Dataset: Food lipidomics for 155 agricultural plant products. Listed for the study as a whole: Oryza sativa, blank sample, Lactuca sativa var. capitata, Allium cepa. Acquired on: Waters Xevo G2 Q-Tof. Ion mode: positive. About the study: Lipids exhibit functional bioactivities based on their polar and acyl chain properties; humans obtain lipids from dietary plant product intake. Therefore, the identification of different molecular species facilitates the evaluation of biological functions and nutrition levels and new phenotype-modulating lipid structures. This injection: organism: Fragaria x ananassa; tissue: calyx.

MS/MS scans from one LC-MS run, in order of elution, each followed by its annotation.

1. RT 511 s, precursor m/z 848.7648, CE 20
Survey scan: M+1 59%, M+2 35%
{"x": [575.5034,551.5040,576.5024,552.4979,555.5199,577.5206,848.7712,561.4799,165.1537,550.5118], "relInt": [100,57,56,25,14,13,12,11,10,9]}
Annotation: Composition C53H102NO6+; not identified further. Likely class: Glycerolipids.
Peaks:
551.5040 = C35H67O4+
552.4979 = C34H66NO4+
575.5034 = C37H67O4+
576.5024 = C36H66NO4+
577.5206 = C37H69O4+
848.7712 = precursor

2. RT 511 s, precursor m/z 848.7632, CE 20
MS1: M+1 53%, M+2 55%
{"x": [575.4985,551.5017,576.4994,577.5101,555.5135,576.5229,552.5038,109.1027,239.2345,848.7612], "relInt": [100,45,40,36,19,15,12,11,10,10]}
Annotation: Composition C53H102NO6+; not identified further. Likely class: Glycerolipids.
Peaks:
109.1027 = C8H13+
239.2345 = C16H31O+
551.5017 = C35H67O4+
575.4985 = C37H67O4+
576.5229 = C33H70NO6+
848.7612 = precursor

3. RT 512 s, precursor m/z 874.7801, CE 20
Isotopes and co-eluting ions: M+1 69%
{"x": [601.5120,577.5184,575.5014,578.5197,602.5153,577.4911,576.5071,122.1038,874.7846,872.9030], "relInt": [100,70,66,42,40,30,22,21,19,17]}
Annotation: Composition C55H104NO6+; not identified further. Likely class: Glycerolipids.
Peaks:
575.5014 = C37H67O4+
577.5184 = C37H69O4+
578.5197 = C36H68NO4+
874.7846 = precursor

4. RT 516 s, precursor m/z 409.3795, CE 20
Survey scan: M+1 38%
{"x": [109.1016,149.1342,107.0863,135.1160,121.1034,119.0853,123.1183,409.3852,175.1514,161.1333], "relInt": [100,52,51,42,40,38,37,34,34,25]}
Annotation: Composition C30H49+; not identified further.
Peaks:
107.0863 = C8H11+
109.1016 = C8H13+
119.0853 = C9H11+
123.1183 = C9H15+
135.1160 = C10H15+
149.1342 = C11H17+
161.1333 = C12H17+
409.3852 = precursor

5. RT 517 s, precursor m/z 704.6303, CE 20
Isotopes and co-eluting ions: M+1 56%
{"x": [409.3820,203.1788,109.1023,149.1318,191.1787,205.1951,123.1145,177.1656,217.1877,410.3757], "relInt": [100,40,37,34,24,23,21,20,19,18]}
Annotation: Likely formula C48H78O2 ([M+NH4]+, ion C48H82NO2+).
Possible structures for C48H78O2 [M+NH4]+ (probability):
0.18 CCC=CCC=CCC=CCCCCCCCC(=O)OC1CCC23CC24CCC2(C)C(C(C)CCC=C(C)C)CCC2(C)C4CCC3C1(C)C
0.07 CCCCCC=CCC=CCC=CCCCCC(=O)OC1CCC2(C)C3=C(CCC2C1(C)C)C1(C)CCC(C(C)CCC=C(C)C)C1(C)CC3
0.04 C=C(C)C(C)CCC(C)C1CCC2(C)C3CCC4C(C)C(OC(=O)CCCCCCCC=CCC=CCC=CCC)CCC45CC35CCC12C
0.04 C=C(C)C1CCC2(C)CCC3(C)C(CCC4C5(C)CCC(OC(=O)CCCCCCCC=CCC=CCC=CCC)C(C)(C)C5CCC43C)C12
0.67 something else
Peaks:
109.1023 = C8H13+
149.1318 = C11H17+
177.1656 = C13H21+
191.1787 = C14H23+
203.1788 = C15H23+
205.1951 = C15H25+
409.3820 = C30H49+
410.3757 = C29H48N+

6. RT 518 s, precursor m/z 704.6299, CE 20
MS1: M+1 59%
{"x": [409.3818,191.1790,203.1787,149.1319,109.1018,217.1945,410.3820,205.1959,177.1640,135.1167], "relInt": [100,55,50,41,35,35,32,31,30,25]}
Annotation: Composition C48H82NO2+; not identified further.
Peaks:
109.1018 = C8H13+
135.1167 = C10H15+
149.1319 = C11H17+
177.1640 = C13H21+
191.1790 = C14H23+
203.1787 = C15H23+
205.1959 = C15H25+
217.1945 = C16H25+
409.3818 = C30H49+
410.3820 = C29H48N+

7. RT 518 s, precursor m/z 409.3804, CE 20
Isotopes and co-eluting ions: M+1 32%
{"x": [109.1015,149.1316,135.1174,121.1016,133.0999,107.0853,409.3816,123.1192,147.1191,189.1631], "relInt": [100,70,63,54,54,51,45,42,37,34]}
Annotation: Composition C30H49+; not identified further. Co-elutes with 5, which gives this ion as a fragment: possibly formed in the source.
Peaks:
107.0853 = C8H11+
109.1015 = C8H13+
121.1016 = C9H13+
133.0999 = C10H13+
135.1174 = C10H15+
149.1316 = C11H17+
189.1631 = C14H21+
409.3816 = precursor

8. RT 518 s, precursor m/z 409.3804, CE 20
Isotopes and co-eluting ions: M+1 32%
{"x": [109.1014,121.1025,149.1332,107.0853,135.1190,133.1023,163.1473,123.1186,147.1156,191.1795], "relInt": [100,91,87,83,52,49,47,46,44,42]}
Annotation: Composition C30H49+; not identified further. May be an in-source fragment.
Peaks:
107.0853 = C8H11+
109.1014 = C8H13+
121.1025 = C9H13+
123.1186 = C9H15+
133.1023 = C10H13+
147.1156 = C11H15+
149.1332 = C11H17+
163.1473 = C12H19+
191.1795 = C14H23+

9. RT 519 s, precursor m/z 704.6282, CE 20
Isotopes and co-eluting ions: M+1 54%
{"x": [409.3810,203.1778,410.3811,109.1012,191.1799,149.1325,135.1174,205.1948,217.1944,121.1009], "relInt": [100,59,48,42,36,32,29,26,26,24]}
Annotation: Composition C48H82NO2+; not identified further.
Peaks:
109.1012 = C8H13+
121.1009 = C9H13+
135.1174 = C10H15+
149.1325 = C11H17+
191.1799 = C14H23+
203.1778 = C15H23+
205.1948 = C15H25+
217.1944 = C16H25+
409.3810 = C30H49+
410.3811 = C29H48N+

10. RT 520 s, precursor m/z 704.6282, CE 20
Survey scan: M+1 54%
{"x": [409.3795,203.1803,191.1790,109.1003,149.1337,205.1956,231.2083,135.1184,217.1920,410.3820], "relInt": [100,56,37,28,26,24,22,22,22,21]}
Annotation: Composition C48H82NO2+; not identified further.
Peaks:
109.1003 = C8H13+
135.1184 = C10H15+
149.1337 = C11H17+
191.1790 = C14H23+
203.1803 = C15H23+
205.1956 = C15H25+
231.2083 = C17H27+
409.3795 = C30H49+

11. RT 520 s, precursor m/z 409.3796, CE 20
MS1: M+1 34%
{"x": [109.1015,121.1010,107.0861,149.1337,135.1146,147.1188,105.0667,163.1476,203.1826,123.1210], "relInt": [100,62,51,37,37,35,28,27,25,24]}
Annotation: Composition C30H49+; not identified further.
Peaks:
107.0861 = C8H11+
109.1015 = C8H13+
121.1010 = C9H13+
149.1337 = C11H17+
163.1476 = C12H19+

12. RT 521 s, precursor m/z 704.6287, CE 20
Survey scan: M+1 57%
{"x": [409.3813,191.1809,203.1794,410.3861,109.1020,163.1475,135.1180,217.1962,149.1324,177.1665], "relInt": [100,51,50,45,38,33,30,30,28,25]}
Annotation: Tentative composition C48H82NO2+.
Peaks:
109.1020 = C8H13+
135.1180 = C10H15+
149.1324 = C11H17+
163.1475 = C12H19+
191.1809 = C14H23+
203.1794 = C15H23+
217.1962 = C16H25+
409.3813 = C30H49+
